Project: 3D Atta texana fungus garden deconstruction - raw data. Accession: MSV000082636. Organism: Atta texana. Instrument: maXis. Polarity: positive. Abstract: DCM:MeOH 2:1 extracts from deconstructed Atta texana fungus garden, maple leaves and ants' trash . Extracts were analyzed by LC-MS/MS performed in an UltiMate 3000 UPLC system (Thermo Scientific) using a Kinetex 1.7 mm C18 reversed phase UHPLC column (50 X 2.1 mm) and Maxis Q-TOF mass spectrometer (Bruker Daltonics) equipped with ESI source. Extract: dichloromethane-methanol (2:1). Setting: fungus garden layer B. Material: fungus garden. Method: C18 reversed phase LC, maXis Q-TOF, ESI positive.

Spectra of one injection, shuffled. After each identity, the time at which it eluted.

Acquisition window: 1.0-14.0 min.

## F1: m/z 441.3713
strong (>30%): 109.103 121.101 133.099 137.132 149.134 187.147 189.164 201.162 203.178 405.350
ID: Ion formula C30H49O2+; adduct and structure open. Likely class: Prenol lipids. Retention time: 458 s.
Peaks: m/z 405.350 C30H45+ (loss of 2 H2O); m/z 189.164 C14H21+; m/z 187.147 C14H19+; m/z 137.132 C10H17+; m/z 121.101 C9H13+

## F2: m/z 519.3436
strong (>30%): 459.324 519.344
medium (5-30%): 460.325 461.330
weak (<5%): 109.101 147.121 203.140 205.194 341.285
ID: Ion formula C32H48NaO4+; adduct and structure open. This ion alone may not settle the call. Retention time: 482 s.
Peaks: m/z 519.344 C32H48NaO4+ precursor; m/z 459.324 C30H44NaO2+ (loss of C2H4O2); m/z 341.285 C24H37O+; m/z 205.194 C15H25+; m/z 203.140 C12H20NaO+; m/z 109.101 C8H13+

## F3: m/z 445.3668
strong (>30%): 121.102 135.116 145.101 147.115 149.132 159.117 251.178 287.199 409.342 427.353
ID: Ion formula C29H49O3+; adduct and structure open. Retention time: 499 s.
Peaks: m/z 287.199 C19H27O2+; m/z 159.117 C12H15+; m/z 149.132 C11H17+; m/z 145.101 C11H13+; m/z 135.116 C10H15+

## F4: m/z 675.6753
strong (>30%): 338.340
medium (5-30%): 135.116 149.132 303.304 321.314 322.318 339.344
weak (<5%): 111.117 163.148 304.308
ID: Ion formula C44H87N2O2+; adduct and structure open. Likely class: Fatty Acyls. Retention time: 504 s.
Peaks: m/z 338.340 C22H44NO+; m/z 321.314 C22H41O+; m/z 303.304 C22H39+; m/z 163.148 C12H19+; m/z 149.132 C11H17+; m/z 135.116 C10H15+; m/z 111.117 C8H15+

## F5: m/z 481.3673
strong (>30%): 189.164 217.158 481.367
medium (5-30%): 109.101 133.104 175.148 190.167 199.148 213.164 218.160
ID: Ion formula C32H49O3+; adduct and structure open. Retention time: 476 s.
Peaks: m/z 481.367 C32H49O3+ precursor; m/z 217.158 C15H21O+; m/z 213.164 C16H21+; m/z 199.148 C15H19+; m/z 189.164 C14H21+; m/z 175.148 C13H19+; m/z 109.101 C8H13+

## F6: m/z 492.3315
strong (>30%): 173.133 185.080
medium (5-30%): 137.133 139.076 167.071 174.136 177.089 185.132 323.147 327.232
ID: Ion formula C28H46NO6+; adduct and structure open. Retention time: 435 s.
Chance of each structure for C28H42O6 [M+NH4]+: 7% Ambruticin, CCC1OC(C(C)=CC(C)C=CC2C(C)C2C=CC2OC(CC(=O)O)CC(O)C2O)CC=C1C; 4% CCC(C)C=C(CO)CCCC(C=C(C)C=C(C)CC(C)c1oc(=O)c(C)c(O)c1C)C(=O)O; 3% C=C1C(=CC=C2CCCC3(C)C2CCC3C(C)CC2COC(=O)C(C)(O)C2O)CC(O)CC1O; 86% other
Peaks: m/z 327.232 C22H31O2+; m/z 185.132 C14H17+; m/z 185.080 C9H13O4+; m/z 173.133 C13H17+; m/z 167.071 C9H11O3+; m/z 139.076 C8H11O2+; m/z 137.133 C10H17+

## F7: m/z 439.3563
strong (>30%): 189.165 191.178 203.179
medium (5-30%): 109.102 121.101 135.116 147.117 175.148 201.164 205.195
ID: Ion formula C30H47O2+; adduct and structure open. Likely class: Prenol lipids. Retention time: 432 s.
Peaks: m/z 205.195 C15H25+; m/z 203.179 C15H23+; m/z 201.164 C15H21+; m/z 175.148 C13H19+; m/z 147.117 C11H15+; m/z 135.116 C10H15+; m/z 121.101 C9H13+; m/z 109.102 C8H13+

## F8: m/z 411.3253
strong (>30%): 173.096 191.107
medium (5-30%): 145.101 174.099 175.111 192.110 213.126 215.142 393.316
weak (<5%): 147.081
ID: C28H43O2+; most likely C28H42O2 as [M+H]+. No structure assigned. Likely class: Steroids and steroid derivatives. Retention time: 466 s.
Chance of each structure: 18% C=C(CCC(C)C1CCC2C3=C(CCC21C)C1(C)CCC(O)CC1=CC3=O)C(C)C as [M+H]+ (in silico); 13% Ergosterol peroxide, CC(C)C(C)C=CC(C)C1CCC2C1(C)CCC1C23C=CC2(CC(O)CCC12C)OO3 as [M+H-H2O]+; 69% other
Peaks: m/z 393.316 C28H41O+ (loss of H2O); m/z 215.142 C15H19O+; m/z 191.107 C12H15O2+; m/z 175.111 C12H15O+; m/z 173.096 C12H13O+; m/z 147.081 C10H11O+; m/z 145.101 C11H13+

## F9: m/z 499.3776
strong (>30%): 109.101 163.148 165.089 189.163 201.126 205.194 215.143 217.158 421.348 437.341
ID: Ion formula C32H51O4+; adduct and structure open. Retention time: 484 s.
Peaks: m/z 437.341 C30H45O2+ (loss of C2H6O2); m/z 421.348 C30H45O+ (loss of C2H6O3); m/z 217.158 C15H21O+; m/z 215.143 C15H19O+; m/z 189.163 C14H21+; m/z 163.148 C12H19+; m/z 109.101 C8H13+

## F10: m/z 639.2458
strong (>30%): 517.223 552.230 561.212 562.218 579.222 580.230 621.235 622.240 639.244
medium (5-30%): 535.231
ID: C35H35N4O8+; most likely C35H34N4O8 as [M+H]+. No structure assigned. Likely class: Tetrapyrroles and derivatives. Retention time: 432 s.
Peaks: m/z 639.244 C35H35N4O8+ precursor; m/z 622.240 C35H34N4O7+•; m/z 621.235 C35H33N4O7+ (loss of H2O); m/z 579.222 C33H31N4O6+ (loss of C2H4O2); m/z 562.218 C30H32N3O8+ (loss of C5H3N); m/z 561.212 C33H29N4O5+ (loss of C2H6O3)

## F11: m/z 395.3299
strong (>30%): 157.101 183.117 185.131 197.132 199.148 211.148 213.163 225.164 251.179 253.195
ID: Ion formula C28H43O+; adduct and structure open. Likely class: Steroids and steroid derivatives. Retention time: 486 s.
Peaks: m/z 253.195 C19H25+; m/z 251.179 C19H23+; m/z 225.164 C17H21+; m/z 213.163 C16H21+; m/z 211.148 C16H19+; m/z 199.148 C15H19+; m/z 197.132 C15H17+; m/z 183.117 C14H15+; m/z 157.101 C12H13+
